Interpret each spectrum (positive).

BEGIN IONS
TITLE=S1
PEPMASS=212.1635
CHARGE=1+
70.0657 101 C4H8N+
71.0692 43
86.0968 160 C5H12N+
87.1000 113
184.1528 65
194.1534 999 C12H20NO+ (loss of H2O)
212.1649 179 precursor
END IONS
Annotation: Likely formula C12H21NO2 ([M+H]+, ion C12H22NO2+). Observed at 1986 s.

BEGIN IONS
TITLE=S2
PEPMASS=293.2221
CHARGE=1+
59.0500 78 C3H7O+
101.0599 949 C5H9O2+
163.1117 76 C11H15O+
189.1644 89 C14H21+
199.1477 137 C15H19+ (loss of C2H10N2O2)
231.1738 212 C16H23O+ (loss of CH6N2O)
233.1890 106 C16H25O+ (loss of CH4N2O)
259.1683 637
276.1952 999 C17H26NO2+ (loss of NH3)
293.2192 129 precursor
END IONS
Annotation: Ion formula C17H29N2O2+; adduct and structure open. Observed at 1986 s.

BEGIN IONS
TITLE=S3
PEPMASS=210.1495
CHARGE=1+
91.8831 21
136.0753 48 C8H10NO+ (loss of C4H10O)
138.0915 32 C8H12NO+ (loss of C4H8O)
140.1068 25 C8H14NO+ (loss of C4H6O)
150.0911 55 C9H12NO+ (loss of C3H8O)
151.0750 118 C9H11O2+ (loss of C3H9N)
164.1065 20 C10H14NO+ (loss of C2H6O)
168.1021 27 C9H14NO2+ (loss of C3H6)
192.1373 159 C12H18NO+ (loss of H2O)
210.1483 999 precursor
END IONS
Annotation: Likely formula C12H19NO2 ([M+H]+, ion C12H20NO2+). Observed at 1986 s.
Chance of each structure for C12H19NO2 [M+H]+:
CCCN=CC1=C(O)CC(C)(C)CC1=O: 23%
3-amino-2-butanoyl-5,5-dimethylcyclohex-2-en-1-one, CCCC(=O)C1=C(N)CC(C)(C)CC1=O: 10%
other: 67%

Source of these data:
Organism or sample type: Streptomyces coelicolor
Acquired on: Diones UltiMate 3000
Preparation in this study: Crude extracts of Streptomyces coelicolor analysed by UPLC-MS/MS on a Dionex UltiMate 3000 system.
Dataset: Streptomyces data August 2019
Keywords: Streptomyces
